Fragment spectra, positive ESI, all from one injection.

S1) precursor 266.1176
{91.055, 2} C7H7+ loss of C10H9NO2,
{165.070, 1} C13H9+ loss of C4H7NO2,
{191.086, 7} C15H11+ loss of C2H5NO2,
{193.088, 2},
{206.096, 1} C15H12N+ loss of C2H4O2,
{208.112, 10} C15H14N+ loss of C2H2O2,
{219.081, 5} C16H11O+ loss of CH5NO,
{236.107, 8} C16H14NO+ loss of CH2O,
{237.078, 5} C15H11NO2+•,
{249.091, 4} C17H13O2+ loss of NH3,
{250.086, 2} C16H12NO2+ loss of CH4,
{251.094, 5} C16H13NO2+•,
{264.102, 5},
{266.118, 100} C17H16NO2+ (precursor)
Result: Composition C17H16NO2+; not identified further. (p = 1.00). CE 27.5.

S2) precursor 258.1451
{56.966, 5},
{61.029, 5} C2H5O2+ loss of C9H15N3O2,
{84.045, 17} C4H6NO+ loss of C7H14N2O3,
{84.081, 77} C5H10N+ loss of C6H10N2O4,
{85.029, 5} C4H5O2+ loss of C7H15N3O2,
{98.976, 8},
{129.102, 100} C6H13N2O+ loss of C5H7NO3,
{130.050, 5} C5H8NO3+ loss of C6H12N2O,
{155.047, 12},
{158.996, 4},
{213.034, 4},
{219.052, 3},
{249.063, 4},
{258.145, 10} C11H20N3O4+ (precursor)
Result: Composition C11H20N3O4+; not identified further. Class: Carboxylic acids and derivatives. (p = 1.00). CE 27.5.
Structure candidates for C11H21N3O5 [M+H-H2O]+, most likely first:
- gamma-Glutamyllysine, NCCCCC(NC(=O)CCC(N)C(=O)O)C(=O)O 0.13
- other 0.87

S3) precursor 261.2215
{67.055, 28} C5H7+ loss of C13H22O,
{79.055, 37} C6H7+ loss of C12H22O,
{81.071, 33} C6H9+ loss of C12H20O,
{91.055, 20} C7H7+ loss of C11H22O,
{93.071, 53} C7H9+ loss of C11H20O,
{95.086, 24} C7H11+ loss of C11H18O,
{105.070, 14} C8H9+ loss of C10H20O,
{107.086, 34} C8H11+ loss of C10H18O,
{121.102, 33} C9H13+ loss of C9H16O,
{135.117, 28} C10H15+ loss of C8H14O,
{149.133, 21} C11H17+ loss of C7H12O,
{163.148, 17} C12H19+ loss of C6H10O,
{243.211, 29} C18H27+ loss of H2O,
{261.222, 100} C18H29O+ (precursor)
Result: Composition C18H29O+; not identified further. (p = 1.00). CE 27.5.

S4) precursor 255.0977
{106.029, 6} C6H4NO+ loss of C5H11NO4,
{123.056, 100} C6H7N2O+ loss of C5H8O4
Result: Putatively Nicotinamide riboside (C11H15N2O5, [M]+): O=C(N)c1ccc[n+](C2OC(CO)C(O)C2O)c1. Class: Organooxygen compounds. CE 27.5.

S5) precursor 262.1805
{87.045, 24} C4H7O2+ loss of C12H17N,
{118.065, 9} C8H8N+ loss of C8H16O2,
{132.081, 3} C9H10N+ loss of C7H14O2,
{132.102, 2},
{146.097, 3} C10H12N+ loss of C6H12O2,
{176.144, 63} C12H18N+ loss of C4H6O2,
{262.180, 100} C16H24NO2+ (precursor)
Result: Composition C16H24NO2+; not identified further. (p = 0.99). CE 27.5.

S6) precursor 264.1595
{69.071, 11} C5H9+ loss of C10H13NO3,
{79.055, 9} C6H7+ loss of C9H15NO3,
{91.055, 10} C7H7+ loss of C8H15NO3,
{97.065, 100} C6H9O+ loss of C9H13NO2,
{119.050, 7} C8H7O+ loss of C7H15NO2,
{137.060, 56} C8H9O2+ loss of C7H13NO,
{147.044, 8} C9H7O2+ loss of C6H15NO,
{189.091, 11} C12H13O2+ loss of C3H9NO,
{233.117, 53} C14H17O3+ loss of CH5N,
{264.160, 71} C15H22NO3+ (precursor)
Result: Composition C15H22NO3+; not identified further. (p = 1.00). CE 27.5.

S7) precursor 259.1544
{55.055, 25} C4H7+,
{57.034, 25} C3H5O+,
{67.055, 19} C5H7+ loss of C8H16O5,
{69.071, 63} C5H9+ loss of C8H14O5,
{79.055, 20} C6H7+ loss of C7H16O5,
{81.071, 44} C6H9+ loss of C7H14O5,
{93.071, 47} C7H9+ loss of C6H14O5,
{95.086, 26} C7H11+ loss of C6H12O5,
{97.065, 25} C6H9O+ loss of C7H14O4,
{97.102, 25} C7H13+ loss of C6H10O5,
{121.102, 65} C9H13+ loss of C4H10O5,
{139.112, 72} C9H15O+ loss of C4H8O4,
{203.128, 95} C10H19O4+ loss of C3H4O,
{259.154, 100} C13H23O5+ (precursor)
Result: Ion formula probably C13H23O5+. (p = 0.88). CE 27.5.
Structure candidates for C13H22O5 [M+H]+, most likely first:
- 10-(oxiran-2-ylmethoxy)-10-oxodecanoic acid, O=C(O)CCCCCCCCC(=O)OCC1CO1 0.25
- other 0.75

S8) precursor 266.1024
{60.045, 11} C2H6NO+,
{70.030, 5} C3H4NO+ loss of C10H12O4,
{88.040, 57} C3H6NO2+ loss of C10H10O3,
{91.055, 84} C7H7+ loss of C6H9NO5,
{102.055, 100} C4H8NO2+ loss of C9H8O3,
{146.060, 3},
{148.060, 60} C5H10NO4+ loss of C8H6O,
{208.112, 6},
{220.097, 9} C12H14NO3+ loss of CH2O2,
{236.107, 4}
Result: C13H16NO5+; most likely C13H15NO5 as [M+H]+. No structure assigned. Class: Carboxylic acids and derivatives. (p = 0.99). CE 27.5.

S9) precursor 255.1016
{79.055, 4} C6H7+ loss of C10H8O3,
{91.055, 4} C7H7+ loss of C9H8O3,
{95.050, 5} C6H7O+ loss of C10H8O2,
{98.985, 11},
{103.055, 22} C8H7+ loss of C8H8O3,
{131.049, 37} C9H7O+ loss of C7H8O2,
{151.039, 64} C8H7O3+ loss of C8H8,
{169.050, 3},
{177.055, 4} C10H9O3+ loss of C6H6,
{209.096, 13} C15H13O+ loss of CH2O2,
{227.070, 3} C14H11O3+ loss of C2H4,
{237.091, 4} C16H13O2+ loss of H2O,
{240.078, 5},
{255.102, 100} C16H15O3+ (precursor)
Result: C16H15O3+; most likely C16H14O3 as [M+H]+. No structure assigned. Class: Linear 1,3-diarylpropanoids. (p = 0.95). CE 27.5.

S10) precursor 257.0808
{91.055, 3} C7H7+ benzyl/tropylium,
{103.055, 20} C8H7+ loss of C7H6O4,
{107.050, 3} C7H7O+ loss of C8H6O3,
{131.049, 42} C9H7O+ loss of C6H6O3,
{153.018, 85} C7H5O4+ loss of C8H8,
{173.060, 3} C11H9O2+ loss of C4H4O2,
{257.081, 100} C15H13O4+ (precursor)
Result: [M+H]+ of Pinocembrin (C15H12O4); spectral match. O=C1CC(c2ccccc2)Oc2cc(O)cc(O)c21. Class: Flavonoids. CE 27.5.

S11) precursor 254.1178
{91.055, 2} C7H7+ loss of C9H9NO2,
{180.066, 5},
{191.086, 8} C15H11+ loss of CH5NO2,
{204.138, 7},
{208.112, 5} C15H14N+ loss of CH2O2,
{219.081, 5} C16H11O+ loss of H2O + NH3,
{225.078, 6} C14H11NO2+•,
{236.108, 6} C16H14NO+ loss of H2O,
{236.164, 2},
{237.092, 4} C16H13O2+ loss of NH3,
{238.086, 3} C15H12NO2+ loss of CH4,
{239.094, 6} C15H13NO2+•,
{252.102, 6},
{254.118, 100} C16H16NO2+ (precursor)
Result: Composition C16H16NO2+; not identified further. (p = 0.95). CE 27.5.

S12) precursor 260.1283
{129.070, 9} C10H9+ loss of C5H9NO3,
{130.065, 8} C9H8N+ loss of C6H10O3,
{144.081, 7} C10H10N+ loss of C5H8O3,
{155.085, 5} C12H11+ loss of C3H7NO3,
{156.081, 7} C11H10N+ loss of C4H8O3,
{158.097, 19} C11H12N+ loss of C4H6O3,
{164.071, 5} C9H10NO2+ loss of C6H8O,
{169.089, 10} C12H11N+•,
{182.097, 7} C13H12N+ loss of C2H6O3,
{184.112, 14} C13H14N+ loss of C2H4O3,
{186.091, 25} C12H12NO+ loss of C3H6O2,
{200.107, 24} C13H14NO+ loss of C2H4O2,
{228.102, 100} C14H14NO2+ loss of CH4O,
{260.129, 36} C15H18NO3+ (precursor)
Result: Composition C15H18NO3+; not identified further. (p = 1.00). CE 27.5.

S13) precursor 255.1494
{98.985, 3},
{106.066, 6} C7H8N+ loss of C9H11NO,
{124.040, 3},
{194.097, 16} C14H12N+ loss of C2H7NO,
{195.091, 4},
{206.097, 8} C15H12N+ loss of CH7NO,
{207.092, 6} C14H11N2+ loss of C2H8O,
{208.100, 16} C14H12N2+•,
{221.107, 9} C15H13N2+ loss of CH6O,
{223.123, 100} C15H15N2+ loss of CH4O,
{224.130, 4},
{255.149, 26} C16H19N2O+ (precursor)
Result: C16H19N2O+; most likely C16H18N2O as [M+H]+. No structure assigned. (p = 0.93). CE 27.5.

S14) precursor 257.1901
{93.070, 19} C7H9+ loss of C11H16O,
{105.070, 27} C8H9+ loss of C10H16O,
{107.086, 19} C8H11+ loss of C10H14O,
{119.086, 19} C9H11+ loss of C9H14O,
{121.101, 79} C9H13+ loss of C9H12O,
{135.081, 24} C9H11O+ loss of C9H14,
{143.086, 17} C11H11+ loss of C7H14O,
{145.101, 18} C11H13+ loss of C7H12O,
{157.101, 19} C12H13+ loss of C6H12O,
{159.117, 16} C12H15+ loss of C6H10O,
{173.133, 21} C13H17+ loss of C5H8O,
{199.148, 34} C15H19+ loss of C3H6O,
{239.179, 14} C18H23+ loss of H2O,
{257.190, 100} C18H25O+ (precursor)
Result: Composition C18H25O+; not identified further. Class: Prenol lipids. (p = 1.00). CE 27.5.

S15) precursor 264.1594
{69.071, 12} C5H9+ loss of C10H13NO3,
{79.055, 12} C6H7+ loss of C9H15NO3,
{91.055, 16} C7H7+ loss of C8H15NO3,
{97.065, 100} C6H9O+ loss of C9H13NO2,
{119.050, 11} C8H7O+ loss of C7H15NO2,
{137.060, 75} C8H9O2+ loss of C7H13NO,
{178.087, 7} C10H12NO2+ loss of C5H10O,
{189.091, 11} C12H13O2+ loss of C3H9NO,
{206.097, 12},
{233.117, 92} C14H17O3+ loss of CH5N,
{234.092, 7},
{248.071, 7},
{249.079, 5},
{264.159, 79} C15H22NO3+ (precursor)
Result: Composition C15H22NO3+; not identified further. (p = 1.00). CE 27.5.

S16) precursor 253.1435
{81.071, 56} C6H9+ loss of C8H12O4,
{93.070, 52} C7H9+ loss of C7H12O4,
{98.985, 82},
{105.070, 34} C8H9+ loss of C6H12O4,
{109.065, 35} C7H9O+ loss of C7H12O3,
{121.065, 85} C8H9O+ loss of C6H12O3,
{139.075, 34} C8H11O2+ loss of C6H10O2,
{147.117, 36} C11H15+ loss of C3H6O4,
{175.112, 31} C12H15O+ loss of C2H6O3,
{189.128, 28} C13H17O+ loss of CH2O2 + H2O,
{199.112, 36} C14H15O+ loss of 3 H2O,
{217.123, 100} C14H17O2+ loss of 2 H2O,
{235.133, 61} C14H19O3+ loss of H2O,
{253.144, 46} C14H21O4+ (precursor)
Result: Composition C14H21O4+; not identified further. (p = 1.00). CE 27.5.

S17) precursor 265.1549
{72.082, 18} C4H10N+ from *CCCCN,
{89.039, 5} C7H5+ loss of C7H16N2O3,
{117.034, 10} C8H5O+ loss of C6H16N2O2,
{135.044, 3} C8H7O2+ loss of C6H14N2O,
{145.028, 9} C9H5O2+ loss of C5H16N2O,
{149.060, 10} C9H9O2+ from *C=Cc1ccc(O)c(OC)c1,
{163.039, 12} C9H7O3+ caffeoyl acylium,
{177.055, 100} C10H9O3+ feruloyl acylium,
{248.128, 8} C14H18NO3+ loss of NH3,
{265.155, 24} C14H21N2O3+ (precursor)
Result: Level 2: Feruloylputrescine | C14H20N2O3 | [M+H]+ | COc1cc(C=CC(=O)NCCCCN)ccc1O. Belongs to Phenylpropanoids and polyketides / Cinnamic acids and derivatives. CE 27.5.

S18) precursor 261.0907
{56.966, 4},
{58.996, 6} C2H3S+,
{67.055, 7} C5H7+ loss of C5H10N2O4S,
{69.071, 23} C5H9+ loss of C5H8N2O4S,
{84.045, 6} C4H6NO+ loss of C6H11NO3S,
{86.097, 8} C5H12N+ loss of C5H5NO4S,
{98.976, 5},
{101.042, 40} C5H9S+ loss of C5H8N2O4,
{127.021, 4} C6H7OS+ loss of C4H10N2O3,
{140.071, 6} C7H10NO2+ loss of C3H7NO2S,
{172.043, 100} C7H10NO2S+ loss of C3H7NO2,
{215.085, 8} C9H15N2O2S+ loss of CH2O2,
{244.064, 13} C10H14NO4S+ loss of NH3,
{261.091, 13} C10H17N2O4S+ (precursor)
Result: C10H17N2O4S+; most likely C10H16N2O4S as [M+H]+. No structure assigned. Class: Carboxylic acids and derivatives. (p = 0.98). CE 27.5.

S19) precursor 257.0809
{88.076, 3},
{149.024, 6} C8H5O3+ loss of C7H8O,
{169.065, 4} C12H9O+ loss of C3H4O3,
{186.068, 6},
{197.060, 8} C13H9O2+ loss of C2H4O2,
{214.063, 5},
{229.086, 100} C14H13O3+ loss of CO,
{257.081, 53} C15H13O4+ (precursor)
Result: C15H13O4+; most likely C15H12O4 as [M+H]+. No structure assigned. (p = 0.75). CE 27.5.

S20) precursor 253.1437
{79.055, 24} C6H7+ loss of C8H14O4,
{81.071, 43} C6H9+ loss of C8H12O4,
{93.070, 40} C7H9+ loss of C7H12O4,
{98.985, 21},
{105.070, 27} C8H9+ loss of C6H12O4,
{109.065, 37} C7H9O+ loss of C7H12O3,
{121.065, 100} C8H9O+ loss of C6H12O3,
{147.117, 25} C11H15+ loss of C3H6O4,
{171.117, 19} C13H15+ loss of CH6O4,
{189.128, 25} C13H17O+ loss of CH2O2 + H2O,
{199.112, 33} C14H15O+ loss of 3 H2O,
{217.122, 92} C14H17O2+ loss of 2 H2O,
{235.133, 48} C14H19O3+ loss of H2O,
{253.144, 24} C14H21O4+ (precursor)
Result: Composition C14H21O4+; not identified further. (p = 1.00). CE 27.5.

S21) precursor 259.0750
{65.039, 4},
{67.055, 23} C5H7+ loss of C5H8N2O4S,
{81.045, 5} C4H5N2+ loss of C6H10O4S,
{95.050, 10} C6H7O+ loss of C4H8N2O3S,
{95.061, 4},
{99.027, 5} C5H7S+ loss of C5H8N2O4,
{125.072, 5} C6H9N2O+ loss of C4H6O3S,
{138.055, 82} C7H8NO2+ loss of C3H7NO2S,
{142.032, 6} C6H8NOS+ loss of C4H7NO3,
{143.082, 4},
{170.027, 100} C7H8NO2S+ loss of C3H7NO2,
{213.069, 4} C9H13N2O2S+ loss of CH2O2,
{242.049, 13} C10H12NO4S+ loss of NH3,
{259.074, 11} C10H15N2O4S+ (precursor)
Result: C10H15N2O4S+; most likely C10H14N2O4S as [M+H]+. No structure assigned. Class: Carboxylic acids and derivatives. (p = 0.93). CE 27.5.
Structure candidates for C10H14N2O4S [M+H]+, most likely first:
- CC1=C(CCSCC(N)C(=O)O)C(=O)NC1=O (in silico) 0.10
- other 0.90

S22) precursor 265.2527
{55.055, 29} C4H7+,
{67.055, 28} C5H7+ loss of C13H26O,
{69.071, 61} C5H9+ loss of C13H24O,
{81.071, 83} C6H9+ loss of C12H24O,
{83.086, 32} C6H11+ loss of C12H22O,
{93.070, 28} C7H9+ loss of C11H24O,
{95.086, 100} C7H11+ loss of C11H22O,
{107.086, 25} C8H11+ loss of C10H22O,
{109.102, 57} C8H13+ loss of C10H20O,
{121.102, 38} C9H13+ loss of C9H20O,
{123.117, 26} C9H15+ loss of C9H18O,
{135.117, 25} C10H15+ loss of C8H18O,
{137.133, 21} C10H17+ loss of C8H16O,
{247.242, 38} C18H31+ loss of H2O
Result: C18H33O+; most likely C18H34O2 as [M+H-H2O]+. No structure assigned. Class: Fatty Acyls. (p = 0.93). CE 27.5.

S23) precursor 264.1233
{123.044, 5} C7H7O2+ loss of C7H11NO2,
{155.086, 14} C12H11+ loss of C2H7NO4,
{161.060, 20} C10H9O2+ loss of C4H9NO2,
{164.071, 11} C9H10NO2+ loss of C5H8O2,
{173.060, 7} C11H9O2+ loss of C3H9NO2,
{175.075, 11} C11H11O2+ loss of C3H7NO2,
{183.080, 15} C13H11O+ loss of CH7NO3,
{185.096, 9} C13H13O+ loss of CH5NO3,
{201.091, 33} C13H13O2+ loss of CH5NO2,
{211.075, 8} C14H11O2+ loss of 2 H2O + NH3,
{219.102, 10} C13H15O3+ loss of CH3NO,
{229.086, 8} C14H13O3+ loss of H2O + NH3,
{247.097, 77} C14H15O4+ loss of NH3,
{264.123, 100} C14H18NO4+ (precursor)
Result: Composition C14H18NO4+; not identified further. (p = 0.99). CE 27.5.

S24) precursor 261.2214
{67.055, 30} C5H7+ loss of C13H22O,
{79.055, 40} C6H7+ loss of C12H22O,
{81.071, 37} C6H9+ loss of C12H20O,
{91.055, 20} C7H7+ loss of C11H22O,
{93.070, 54} C7H9+ loss of C11H20O,
{95.086, 27} C7H11+ loss of C11H18O,
{105.070, 14} C8H9+ loss of C10H20O,
{107.086, 37} C8H11+ loss of C10H18O,
{121.101, 32} C9H13+ loss of C9H16O,
{135.117, 28} C10H15+ loss of C8H14O,
{149.133, 22} C11H17+ loss of C7H12O,
{163.148, 18} C12H19+ loss of C6H10O,
{243.211, 27} C18H27+ loss of H2O,
{261.221, 100} C18H29O+ (precursor)
Result: Composition C18H29O+; not identified further. (p = 1.00). CE 27.5.

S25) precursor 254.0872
{61.029, 6} C2H5O2+ loss of C6H11NO6,
{71.013, 6} C3H3O2+ loss of C5H13NO6,
{75.045, 19} C3H7O2+ loss of C5H9NO6,
{87.044, 5} C4H7O2+ loss of C4H9NO6,
{103.039, 20} C4H7O3+ loss of C4H9NO5,
{131.034, 5} C5H7O4+ loss of C3H9NO4,
{151.075, 4},
{159.029, 48} C6H7O5+ loss of C2H9NO3,
{187.024, 6} C7H7O6+ loss of CH9NO2,
{219.050, 100} C8H11O7+ loss of H2O + NH3
Result: C8H16NO8+; most likely C8H12O8 as [M+NH4]+. No structure assigned. (p = 0.99). CE 27.5.
Structure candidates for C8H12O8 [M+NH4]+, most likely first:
- COC(=O)C(O)C(O)(C(=O)OC)C(=O)OC (in silico) 0.13
- COC(=O)C(O)C(O)(CC(=O)O)C(=O)OC 0.09
- other 0.78

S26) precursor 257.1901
{67.055, 22} C5H7+ loss of C13H18O,
{105.070, 25} C8H9+ loss of C10H16O,
{117.070, 24} C9H9+ loss of C9H16O,
{119.086, 21} C9H11+ loss of C9H14O,
{121.102, 66} C9H13+ loss of C9H12O,
{131.086, 48} C10H11+ loss of C8H14O,
{143.086, 24} C11H11+ loss of C7H14O,
{145.101, 59} C11H13+ loss of C7H12O,
{157.101, 23} C12H13+ loss of C6H12O,
{159.117, 33} C12H15+ loss of C6H10O,
{171.117, 26} C13H15+ loss of C5H10O,
{199.148, 23} C15H19+ loss of C3H6O,
{239.180, 37} C18H23+ loss of H2O,
{257.190, 100} C18H25O+ (precursor)
Result: Composition C18H25O+; not identified further. (p = 1.00). CE 27.5.

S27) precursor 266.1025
{84.045, 76} C4H6NO+ loss of C9H10O4,
{91.055, 75} C7H7+ benzyl/tropylium,
{102.055, 26} C4H8NO2+ loss of C9H8O3,
{130.050, 100} C5H8NO3+ loss of C8H8O2,
{136.062, 61},
{148.061, 38} C5H10NO4+ from *NC(CCC(=O)O)C(=O)O,
{220.097, 3} C12H14NO3+ loss of CH2O2,
{234.135, 11}
Result: Putatively N-Phenylacetylglutamic acid (C13H15NO5, [M+H]+): O=C(O)CCC(NC(=O)Cc1ccccc1)C(=O)O. Compound class: Organic acids and derivatives / Carboxylic acids and derivatives. CE 27.5.

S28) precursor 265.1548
{72.082, 7} C4H10N+ from *CCCCN,
{89.108, 5} C4H13N2+ from *NCCCCN,
{117.034, 15} C8H5O+ loss of C6H16N2O2,
{145.029, 54} C9H5O2+ loss of C5H16N2O,
{149.060, 7} C9H9O2+ from *C=Cc1ccc(O)c(OC)c1,
{177.055, 100} C10H9O3+ feruloyl acylium,
{248.128, 8} C14H18NO3+ loss of NH3,
{265.155, 26} C14H21N2O3+ (precursor)
Result: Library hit: Feruloylputrescine; C14H20N2O3; [M+H]+; COc1cc(C=CC(=O)NCCCCN)ccc1O. Compound class: Phenylpropanoids and polyketides > Cinnamic acids and derivatives. CE 27.5.

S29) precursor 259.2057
{69.071, 35} C5H9+ loss of C13H18O,
{71.050, 32} C4H7O+ loss of C14H20,
{85.065, 22} C5H9O+ loss of C13H18,
{105.070, 25} C8H9+ loss of C10H18O,
{107.086, 21} C8H11+ loss of C10H16O,
{119.086, 58} C9H11+ loss of C9H16O,
{123.117, 24} C9H15+ loss of C9H12O,
{133.101, 38} C10H13+ loss of C8H14O,
{145.101, 33} C11H13+ loss of C7H14O,
{147.117, 20} C11H15+ loss of C7H12O,
{159.117, 31} C12H15+ loss of C6H12O,
{161.133, 40} C12H17+ loss of C6H10O,
{175.148, 100} C13H19+ loss of C5H8O,
{259.206, 92} C18H27O+ (precursor)
Result: Composition C18H27O+; not identified further. Class: Prenol lipids. (p = 1.00). CE 27.5.

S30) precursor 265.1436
{91.055, 27} C7H7+ loss of C8H14O4,
{95.050, 20} C6H7O+ loss of C9H14O3,
{105.070, 24} C8H9+ loss of C7H12O4,
{119.086, 36} C9H11+ loss of C6H10O4,
{120.081, 23},
{121.065, 19} C8H9O+ loss of C7H12O3,
{135.081, 31} C9H11O+ loss of C6H10O3,
{145.028, 50} C9H5O2+ loss of C6H16O2,
{161.096, 20} C11H13O+ loss of C4H8O3,
{175.076, 32} C11H11O2+ loss of C4H10O2,
{177.055, 100} C10H9O3+ loss of C5H12O,
{187.112, 19} C13H15O+ loss of C2H6O3,
{203.107, 22} C13H15O2+ loss of C2H6O2,
{247.133, 26} C15H19O3+ loss of H2O
Result: Formula only (level 4): ion C15H21O4+; adduct uncertain. CE 27.5.

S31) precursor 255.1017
{79.055, 3},
{95.050, 9} C6H7O+ loss of C10H8O2,
{98.985, 3},
{103.055, 32} C8H7+ loss of C8H8O3,
{131.049, 50} C9H7O+ loss of C7H8O2,
{149.060, 2},
{151.039, 80} C8H7O3+ loss of C8H8,
{169.050, 3},
{177.055, 5} C10H9O3+ loss of C6H6,
{194.073, 4},
{209.096, 19} C15H13O+ loss of CH2O2,
{237.091, 5} C16H13O2+ loss of H2O,
{240.078, 7},
{255.102, 100} C16H15O3+ (precursor)
Result: C16H15O3+; most likely C16H14O3 as [M+H]+. No structure assigned. Class: Linear 1,3-diarylpropanoids. (p = 0.97). CE 27.5.

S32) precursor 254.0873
{61.029, 4} C2H5O2+ loss of C6H11NO6,
{71.013, 5} C3H3O2+ loss of C5H13NO6,
{75.045, 13} C3H7O2+ loss of C5H9NO6,
{87.045, 4},
{103.039, 16} C4H7O3+ loss of C4H9NO5,
{131.034, 5} C5H7O4+ loss of C3H9NO4,
{159.029, 45} C6H7O5+ loss of C2H9NO3,
{187.024, 3},
{219.050, 100} C8H11O7+ loss of H2O + NH3
Result: C8H16NO8+; most likely C8H12O8 as [M+NH4]+. No structure assigned. (p = 0.99). CE 27.5.
Structure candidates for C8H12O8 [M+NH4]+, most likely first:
- COC(=O)C(O)C(O)(C(=O)OC)C(=O)OC (in silico) 0.13
- COC(=O)C(O)C(O)(CC(=O)O)C(=O)OC 0.09
- other 0.78

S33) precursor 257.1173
{91.055, 100} C7H7+ loss of C9H10O3,
{105.070, 73} C8H9+ loss of C8H8O3,
{133.065, 13} C9H9O+ loss of C7H8O2,
{257.117, 27} C16H17O3+ (precursor)
Result: C16H17O3+; most likely C16H16O3 as [M+H]+. No structure assigned. Class: Linear 1,3-diarylpropanoids. (p = 0.97). CE 27.5.

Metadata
Species named by the depositors: Erythrina variegata
Mass spectrometer: Q Exactive
Project: Reference metabolome of Erythrina variegata, several tissues, redundant spectra removed
